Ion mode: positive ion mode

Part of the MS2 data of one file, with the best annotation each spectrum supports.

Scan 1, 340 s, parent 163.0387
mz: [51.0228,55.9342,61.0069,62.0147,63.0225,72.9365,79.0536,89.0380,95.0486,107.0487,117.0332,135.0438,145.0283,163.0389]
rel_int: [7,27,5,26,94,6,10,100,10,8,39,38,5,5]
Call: Ion formula C9H7O3+; adduct and structure open. May be an in-source fragment. Estimated probability 1.00.
Peaks: 163.0389 precursor; 145.0283 C9H5O2+ (loss of H2O); 135.0438 C8H7O2+ (loss of CO); 117.0332 C8H5O+ (loss of CH2O2); 107.0487 C7H7O+ (loss of C2O2); 89.0380 C7H5+ (loss of C2H2O3); 79.0536 C6H7+ (loss of C3O3); 63.0225 C5H3+; 51.0228 C4H3+

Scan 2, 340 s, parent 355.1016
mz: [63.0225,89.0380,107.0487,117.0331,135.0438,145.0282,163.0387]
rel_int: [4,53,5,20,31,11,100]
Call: Chlorogenic Acid, C16H18O9, [M+H]+, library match (level 2). SMILES O=C(C=Cc1ccc(O)c(O)c1)OC1CC(O)(C(=O)O)CC(O)C1O The spectrum does not separate it from Cryptochlorogenic acid (O=C(C=Cc1ccc(O)c(O)c1)OC1C(O)CC(O)(C(=O)O)CC1O). Compound class: Organic oxygen compounds / Organooxygen compounds.
Peaks: 163.0387 C9H7O3+; 145.0282 C9H5O2+; 135.0438 C8H7O2+; 117.0331 C8H5O+; 107.0487 C7H7O+; 89.0380 C7H5+; 63.0225 C5H3+

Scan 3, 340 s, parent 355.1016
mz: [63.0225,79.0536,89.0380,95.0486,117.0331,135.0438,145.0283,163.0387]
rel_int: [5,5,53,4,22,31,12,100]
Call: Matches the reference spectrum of Chlorogenic Acid. Formula C16H18O9, ion [M+H]+, structure O=C(C=Cc1ccc(O)c(O)c1)OC1CC(O)(C(=O)O)CC(O)C1O. The spectrum does not separate it from Cryptochlorogenic acid (O=C(C=Cc1ccc(O)c(O)c1)OC1C(O)CC(O)(C(=O)O)CC1O). Belongs to Organic oxygen compounds / Organooxygen compounds.
Peaks: 163.0387 C9H7O3+; 145.0283 C9H5O2+; 135.0438 C8H7O2+; 117.0331 C8H5O+; 95.0486 C6H7O+; 89.0380 C7H5+; 79.0536 C6H7+; 63.0225 C5H3+

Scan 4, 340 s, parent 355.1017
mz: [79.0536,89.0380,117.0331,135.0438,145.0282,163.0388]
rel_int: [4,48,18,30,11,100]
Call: [M+H]+, C16H18O9, C(=Cc1ccc(O)c(O)c1)C(=O)OC1CC(O)(C(=O)O)CC(O)C1O, Chlorogenic Acid [level 2] Could also be Cryptochlorogenic acid (O=C(C=Cc1ccc(O)c(O)c1)OC1C(O)CC(O)(C(=O)O)CC1O).
Peaks: 163.0388 C9H7O3+; 145.0282 C9H5O2+; 135.0438 C8H7O2+; 117.0331 C8H5O+; 89.0380 C7H5+; 79.0536 C6H7+

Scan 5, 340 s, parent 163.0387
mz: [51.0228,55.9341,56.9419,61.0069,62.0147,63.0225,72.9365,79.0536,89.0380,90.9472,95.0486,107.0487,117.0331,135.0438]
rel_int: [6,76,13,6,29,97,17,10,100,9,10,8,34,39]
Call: Ion formula C9H7O3+; adduct and structure open. May be an in-source fragment. Estimated probability 1.00. Co-elutes with 2, which gives this ion as a fragment: possibly formed in the source.
Peaks: 135.0438 C8H7O2+ (loss of CO); 117.0331 C8H5O+ (loss of CH2O2); 107.0487 C7H7O+ (loss of C2O2); 89.0380 C7H5+ (loss of C2H2O3); 79.0536 C6H7+ (loss of C3O3); 63.0225 C5H3+; 51.0228 C4H3+

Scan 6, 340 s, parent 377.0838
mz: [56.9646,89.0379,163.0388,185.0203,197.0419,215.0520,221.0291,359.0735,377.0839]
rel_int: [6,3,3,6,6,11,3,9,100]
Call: C16H18O9, seen as [M+Na]+. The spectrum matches Chlorogenic Acid, O=C(C=Cc1ccc(O)c(O)c1)OC1CC(O)(C(=O)O)CC(O)C1O (MSI level 2).
Peaks: 377.0839 precursor; 359.0735 C16H16NaO8+ (loss of H2O); 215.0520 C7H12NaO6+; 197.0419 C7H10NaO5+; 185.0203 C9H6NaO3+; 163.0388 C9H7O3+ caffeoyl acylium

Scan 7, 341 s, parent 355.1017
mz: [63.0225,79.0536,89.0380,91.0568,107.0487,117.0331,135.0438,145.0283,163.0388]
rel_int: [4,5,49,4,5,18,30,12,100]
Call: [M+H]+, C16H18O9, O=C(C=Cc1ccc(O)c(O)c1)OC1CC(O)(C(=O)O)CC(O)C1O, Chlorogenic Acid [level 2] Alternative with the same formula: Cryptochlorogenic acid (O=C(C=Cc1ccc(O)c(O)c1)OC1C(O)CC(O)(C(=O)O)CC1O).
Peaks: 163.0388 C9H7O3+; 145.0283 C9H5O2+; 135.0438 C8H7O2+; 117.0331 C8H5O+; 107.0487 C7H7O+; 89.0380 C7H5+; 79.0536 C6H7+; 63.0225 C5H3+

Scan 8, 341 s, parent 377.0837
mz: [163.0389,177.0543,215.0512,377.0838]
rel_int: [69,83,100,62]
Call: Ion formula C16H18NaO9+; adduct and structure open. Estimated probability 0.99.
Possible structures for C16H18O9 [M+Na]+ (probability): Chlorogenic Acid, O=C(C=Cc1ccc(O)c(O)c1)OC1CC(O)(C(=O)O)CC(O)C1O (0.14); none of these (0.86)
Peaks: 377.0838 precursor; 215.0512 C7H12NaO6+; 177.0543 C10H9O3+; 163.0389 C9H7O3+

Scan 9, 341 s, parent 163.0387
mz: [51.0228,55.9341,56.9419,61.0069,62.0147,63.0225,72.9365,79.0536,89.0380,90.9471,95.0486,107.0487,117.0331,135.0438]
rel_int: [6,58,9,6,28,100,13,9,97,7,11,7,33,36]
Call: Ion formula C9H7O3+; adduct and structure open. May be an in-source fragment. Estimated probability 1.00.
Peaks: 135.0438 C8H7O2+ (loss of CO); 117.0331 C8H5O+ (loss of CH2O2); 107.0487 C7H7O+ (loss of C2O2); 89.0380 C7H5+ (loss of C2H2O3); 79.0536 C6H7+ (loss of C3O3); 63.0225 C5H3+; 51.0228 C4H3+

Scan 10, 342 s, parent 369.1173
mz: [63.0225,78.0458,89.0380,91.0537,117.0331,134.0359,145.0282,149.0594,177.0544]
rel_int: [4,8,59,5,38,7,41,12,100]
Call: [M+H]+, C17H20O9, COc1cc(C=CC(=O)OC2CC(O)(C(=O)O)CC(O)C2O)ccc1O, 3-O-Feruloylquinic acid [level 2] Ambiguous: 4-Feruloylquinic acid (COc1cc(C=CC(=O)OC2C(O)CC(O)(C(=O)O)CC2O)ccc1O) fits too. Compound class: Organooxygen compounds.
Peaks: 177.0544 C10H9O3+; 149.0594 C9H9O2+; 145.0282 C9H5O2+; 117.0331 C8H5O+; 91.0537 C7H7+; 89.0380 C7H5+

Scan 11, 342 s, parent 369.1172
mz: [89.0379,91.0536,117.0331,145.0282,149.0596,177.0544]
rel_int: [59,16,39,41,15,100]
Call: Neutral formula C17H20O9 ([M+H]+); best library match 4-Feruloylquinic acid, SMILES COc1cc(C=CC(=O)OC2C(O)CC(O)(C(=O)O)CC2O)ccc1O. The spectrum does not separate it from 3-O-Feruloylquinic acid (COc1cc(C=CC(=O)OC2CC(O)(C(=O)O)CC(O)C2O)ccc1O). Belongs to Organic oxygen compounds > Organooxygen compounds.
Peaks: 177.0544 C10H9O3+; 149.0596 C9H9O2+; 145.0282 C9H5O2+; 117.0331 C8H5O+; 89.0379 C7H5+

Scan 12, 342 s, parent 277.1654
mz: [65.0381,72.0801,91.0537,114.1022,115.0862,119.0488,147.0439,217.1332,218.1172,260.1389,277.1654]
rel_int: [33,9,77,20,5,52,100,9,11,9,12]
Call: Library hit: Coumaroyl agmatine; C14H20N4O2; [M+H]+; N=C(N)NCCCCNC(=O)C=Cc1ccc(O)cc1. Isomers are not excluded. Class: Cinnamic acids and derivatives.
Peaks: 277.1654 precursor; 260.1389 C14H18N3O2+ (loss of NH3); 218.1172 C13H16NO2+ (loss of CH5N3); 217.1332 C13H17N2O+ (loss of CH4N2O); 147.0439 C9H7O2+ coumaroyl acylium; 119.0488 C8H7O+; 114.1022 C5H12N3+; 91.0537 C7H7+ benzyl/tropylium

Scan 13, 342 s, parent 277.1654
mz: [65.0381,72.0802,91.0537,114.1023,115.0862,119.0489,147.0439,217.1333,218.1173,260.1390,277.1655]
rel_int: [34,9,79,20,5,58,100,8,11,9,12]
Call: Neutral formula C14H20N4O2 ([M+H]+); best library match Coumaroyl agmatine, SMILES c1cc(C=CC(=O)NCCCCNC(=N)N)ccc1O. Class: Phenylpropanoids and polyketides > Cinnamic acids and derivatives.
Peaks: 277.1655 precursor; 260.1390 C14H18N3O2+ (loss of NH3); 218.1173 C13H16NO2+ (loss of CH5N3); 217.1333 C13H17N2O+ (loss of CH4N2O); 147.0439 C9H7O2+ coumaroyl acylium; 119.0489 C8H7O+; 114.1023 C5H12N3+; 91.0537 C7H7+ benzyl/tropylium

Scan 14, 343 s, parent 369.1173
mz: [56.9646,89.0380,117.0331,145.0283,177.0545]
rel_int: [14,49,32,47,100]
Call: The ion is best explained as C17H21O9+.
Peaks: 177.0545 C10H9O3+; 145.0283 C9H5O2+; 117.0331 C8H5O+; 89.0380 C7H5+

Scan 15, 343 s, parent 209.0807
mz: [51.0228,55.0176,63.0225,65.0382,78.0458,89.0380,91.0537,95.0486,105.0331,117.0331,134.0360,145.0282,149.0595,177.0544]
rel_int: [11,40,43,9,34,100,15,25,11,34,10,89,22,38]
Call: Ion formula C11H13O4+; adduct and structure open. Estimated probability 1.00.
Peaks: 177.0544 C10H9O3+ (loss of CH4O); 149.0595 C9H9O2+ (loss of C2H4O2); 145.0282 C9H5O2+ (loss of C2H8O2); 134.0360 C8H6O2+•; 117.0331 C8H5O+ (loss of C3H8O3); 105.0331 C7H5O+; 95.0486 C6H7O+; 91.0537 C7H7+; 89.0380 C7H5+; 78.0458 C6H6+•; 65.0382 C5H5+; 63.0225 C5H3+; 55.0176 C3H3O+; 51.0228 C4H3+

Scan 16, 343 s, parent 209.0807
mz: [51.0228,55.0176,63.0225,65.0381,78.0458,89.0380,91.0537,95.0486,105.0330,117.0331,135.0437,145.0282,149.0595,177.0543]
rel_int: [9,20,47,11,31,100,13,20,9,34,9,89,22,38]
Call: Ion formula C11H13O4+; adduct and structure open. Estimated probability 1.00.
Peaks: 177.0543 C10H9O3+ (loss of CH4O); 149.0595 C9H9O2+ (loss of C2H4O2); 145.0282 C9H5O2+ (loss of C2H8O2); 135.0437 C8H7O2+ (loss of C3H6O2); 117.0331 C8H5O+ (loss of C3H8O3); 105.0330 C7H5O+; 95.0486 C6H7O+; 91.0537 C7H7+; 89.0380 C7H5+; 78.0458 C6H6+•; 65.0381 C5H5+; 63.0225 C5H3+; 55.0176 C3H3O+; 51.0228 C4H3+

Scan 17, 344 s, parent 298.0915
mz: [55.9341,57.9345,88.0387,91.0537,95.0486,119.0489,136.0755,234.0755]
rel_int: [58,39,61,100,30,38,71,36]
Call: C13H16NO7+; most likely C13H15NO7 as [M+H]+. No structure assigned. Class: Carboxylic acids and derivatives. Estimated probability 0.98.
Possible structures for C13H15NO7 [M+H]+ (probability): O=C(O)CC(O)C(=O)NC(Cc1ccc(O)cc1)C(=O)O (0.14); O=C(O)CC(NC(Cc1ccc(O)cc1)C(=O)O)C(=O)O (0.09); none of these (0.77)
Peaks: 234.0755 C12H12NO4+ (loss of CH2O2 + H2O); 136.0755 C8H10NO+; 119.0489 C8H7O+; 95.0486 C6H7O+; 91.0537 C7H7+; 88.0387 C3H6NO2+

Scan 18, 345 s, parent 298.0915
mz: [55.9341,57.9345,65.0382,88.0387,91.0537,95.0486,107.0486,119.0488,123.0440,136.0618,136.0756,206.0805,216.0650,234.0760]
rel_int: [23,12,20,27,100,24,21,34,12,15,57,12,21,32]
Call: C13H16NO7+; most likely C13H15NO7 as [M+H]+. No structure assigned. Class: Carboxylic acids and derivatives. Estimated probability 0.96.
Possible structures for C13H15NO7 [M+H]+ (probability): O=C(O)CC(O)C(=O)NC(Cc1ccc(O)cc1)C(=O)O (0.14); O=C(O)CC(NC(Cc1ccc(O)cc1)C(=O)O)C(=O)O (0.09); none of these (0.77)
Peaks: 234.0760 C12H12NO4+ (loss of CH2O2 + H2O); 216.0650 C12H10NO3+ (loss of CH6O4); 206.0805 C11H12NO3+ (loss of C2H4O4); 136.0756 C8H10NO+; 123.0440 C7H7O2+; 119.0488 C8H7O+; 107.0486 C7H7O+; 95.0486 C6H7O+; 91.0537 C7H7+; 88.0387 C3H6NO2+; 65.0382 C5H5+

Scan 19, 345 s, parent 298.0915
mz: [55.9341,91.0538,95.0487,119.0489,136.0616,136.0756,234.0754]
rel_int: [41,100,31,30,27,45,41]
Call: C13H16NO7+; most likely C13H15NO7 as [M+H]+. No structure assigned. Class: Carboxylic acids and derivatives. Estimated probability 0.98.
Possible structures for C13H15NO7 [M+H]+ (probability): O=C(O)CC(O)C(=O)NC(Cc1ccc(O)cc1)C(=O)O (0.14); O=C(O)CC(NC(Cc1ccc(O)cc1)C(=O)O)C(=O)O (0.09); none of these (0.77)
Peaks: 234.0754 C12H12NO4+ (loss of CH2O2 + H2O); 136.0756 C8H10NO+; 119.0489 C8H7O+; 95.0487 C6H7O+; 91.0538 C7H7+

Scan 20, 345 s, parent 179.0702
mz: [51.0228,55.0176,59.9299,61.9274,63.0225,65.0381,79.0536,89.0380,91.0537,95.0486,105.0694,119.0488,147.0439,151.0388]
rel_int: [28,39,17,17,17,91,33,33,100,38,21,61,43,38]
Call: Ion formula C10H11O3+; adduct and structure open. Estimated probability 1.00.
Peaks: 151.0388 C8H7O3+ (loss of C2H4); 147.0439 C9H7O2+ (loss of CH4O); 119.0488 C8H7O+ (loss of C2H4O2); 105.0694 C8H9+ (loss of C2H2O3); 95.0486 C6H7O+ (loss of C4H4O2); 91.0537 C7H7+ (loss of C3H4O3); 89.0380 C7H5+ (loss of C3H6O3); 79.0536 C6H7+; 65.0381 C5H5+; 63.0225 C5H3+; 55.0176 C3H3O+; 51.0228 C4H3+

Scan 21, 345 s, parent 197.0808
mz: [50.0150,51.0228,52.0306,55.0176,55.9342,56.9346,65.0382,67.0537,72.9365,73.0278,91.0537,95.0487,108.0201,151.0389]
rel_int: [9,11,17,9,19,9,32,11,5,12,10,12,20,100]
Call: C10H13O4+; most likely C10H12O4 as [M+H]+. No structure assigned. Estimated probability 0.95.
Possible structures for C10H12O4 [M+H]+ (probability): beta-Hydroxypropiovanillone, COc1cc(C(=O)CCO)ccc1O (0.24); 3-hydroxy-1-(3-hydroxy-4-methoxyphenyl)propan-1-one, COc1ccc(C(=O)CCO)cc1O (0.06); none of these (0.70)
Peaks: 151.0389 C8H7O3+ (loss of C2H6O); 108.0201 C6H4O2+•; 95.0487 C6H7O+; 91.0537 C7H7+; 73.0278 C3H5O2+; 67.0537 C5H7+; 65.0382 C5H5+; 55.0176 C3H3O+; 51.0228 C4H3+

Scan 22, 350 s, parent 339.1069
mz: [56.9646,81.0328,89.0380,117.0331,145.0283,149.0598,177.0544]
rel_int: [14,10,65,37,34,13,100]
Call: Ion formula C16H19O8+; adduct and structure open. Class: Cinnamic acids and derivatives. Estimated probability 1.00.
Peaks: 177.0544 C10H9O3+; 149.0598 C9H9O2+; 145.0283 C9H5O2+; 117.0331 C8H5O+; 89.0380 C7H5+; 81.0328 C5H5O+

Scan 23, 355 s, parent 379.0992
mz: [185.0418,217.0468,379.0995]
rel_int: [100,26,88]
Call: Ion formula C16H20NaO9+; adduct and structure open. Estimated probability 0.99.
Possible structures for C16H20O9 [M+Na]+ (probability): Gentiopicroside, C=CC1C2=CCOC(=O)C2=COC1OC1OC(CO)C(O)C(O)C1O (0.14); COc1cc(C=CC(=O)O)ccc1OC1OC(CO)C(O)C(O)C1O (0.10); none of these (0.76)
Peaks: 379.0995 precursor; 217.0468 C10H10NaO4+; 185.0418 C6H10NaO5+

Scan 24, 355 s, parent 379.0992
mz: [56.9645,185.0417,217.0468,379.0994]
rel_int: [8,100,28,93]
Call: Ion formula C16H20NaO9+; adduct and structure open. Estimated probability 0.99.
Possible structures for C16H20O9 [M+Na]+ (probability): Gentiopicroside, C=CC1C2=CCOC(=O)C2=COC1OC1OC(CO)C(O)C(O)C1O (0.14); COc1cc(C=CC(=O)O)ccc1OC1OC(CO)C(O)C(O)C1O (0.10); none of these (0.76)
Peaks: 379.0994 precursor; 217.0468 C10H10NaO4+; 185.0417 C6H10NaO5+

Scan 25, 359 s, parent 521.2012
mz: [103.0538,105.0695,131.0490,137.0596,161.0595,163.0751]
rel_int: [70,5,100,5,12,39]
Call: Ion formula C26H33O11+; adduct and structure open. Estimated probability 1.00.
Peaks: 163.0751 C10H11O2+; 161.0595 C10H9O2+; 137.0596 C8H9O2+; 131.0490 C9H7O+; 105.0695 C8H9+; 103.0538 C8H7+

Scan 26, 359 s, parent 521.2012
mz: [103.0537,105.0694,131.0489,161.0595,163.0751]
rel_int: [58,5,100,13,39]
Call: Ion formula C26H33O11+; adduct and structure open. Estimated probability 1.00.
Peaks: 163.0751 C10H11O2+; 161.0595 C10H9O2+; 131.0489 C9H7O+; 105.0694 C8H9+; 103.0537 C8H7+

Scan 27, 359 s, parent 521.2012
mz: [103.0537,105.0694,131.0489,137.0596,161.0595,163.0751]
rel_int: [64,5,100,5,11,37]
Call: Ion formula C26H33O11+; adduct and structure open. Estimated probability 1.00.
Peaks: 163.0751 C10H11O2+; 161.0595 C10H9O2+; 137.0596 C8H9O2+; 131.0489 C9H7O+; 105.0694 C8H9+; 103.0537 C8H7+

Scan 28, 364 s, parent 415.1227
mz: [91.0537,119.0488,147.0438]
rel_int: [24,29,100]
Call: Ion formula C18H23O11+; adduct and structure open. Estimated probability 1.00.
Peaks: 147.0438 C9H7O2+; 119.0488 C8H7O+; 91.0537 C7H7+

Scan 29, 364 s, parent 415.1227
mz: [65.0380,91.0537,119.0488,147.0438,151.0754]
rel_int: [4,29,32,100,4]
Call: C18H23O11+; most likely C18H22O11 as [M+H]+. No structure assigned. Estimated probability 0.99.
Possible structures for C18H22O11 [M+H]+ (probability): O=C(C=Cc1ccc(OC2OC(C(=O)O)C(O)C(O)C2O)cc1)OCC(O)CO (in silico) (0.13); none of these (0.87)
Peaks: 151.0754 C9H11O2+; 147.0438 C9H7O2+; 119.0488 C8H7O+; 91.0537 C7H7+; 65.0380 C5H5+

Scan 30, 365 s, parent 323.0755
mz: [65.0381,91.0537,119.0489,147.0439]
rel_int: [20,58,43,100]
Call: Ion formula C15H15O8+; adduct and structure open. Estimated probability 0.98.
Possible structures for C15H14O8 [M+H]+ (probability): O=C(C=Cc1ccc(O)cc1)OC1=C(O)C(C(O)CO)OC1=O (0.08); O=C(C=Cc1ccc(O)cc1)OC1=C(O)C(=O)OC1C(O)CO (0.05); none of these (0.87)
Peaks: 147.0439 C9H7O2+; 119.0489 C8H7O+; 91.0537 C7H7+; 65.0381 C5H5+

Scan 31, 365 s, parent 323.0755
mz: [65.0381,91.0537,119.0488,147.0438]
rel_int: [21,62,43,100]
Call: Ion formula C15H15O8+; adduct and structure open. Estimated probability 0.98.
Possible structures for C15H14O8 [M+H]+ (probability): O=C(C=Cc1ccc(O)cc1)OC1=C(O)C(C(O)CO)OC1=O (0.08); O=C(C=Cc1ccc(O)cc1)OC1=C(O)C(=O)OC1C(O)CO (0.05); none of these (0.87)
Peaks: 147.0438 C9H7O2+; 119.0488 C8H7O+; 91.0537 C7H7+; 65.0381 C5H5+

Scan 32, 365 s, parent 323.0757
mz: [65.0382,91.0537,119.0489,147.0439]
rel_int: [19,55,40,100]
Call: Ion formula C15H15O8+; adduct and structure open. Estimated probability 0.98.
Possible structures for C15H14O8 [M+H]+ (probability): O=C(C=Cc1ccc(O)cc1)OC1=C(O)C(C(O)CO)OC1=O (0.08); O=C(C=Cc1ccc(O)cc1)OC1=C(O)C(=O)OC1C(O)CO (0.05); none of these (0.87)
Peaks: 147.0439 C9H7O2+; 119.0489 C8H7O+; 91.0537 C7H7+; 65.0382 C5H5+

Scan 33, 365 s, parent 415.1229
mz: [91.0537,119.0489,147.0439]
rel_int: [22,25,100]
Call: Ion formula C18H23O11+; adduct and structure open. Estimated probability 1.00.
Peaks: 147.0439 C9H7O2+; 119.0489 C8H7O+; 91.0537 C7H7+
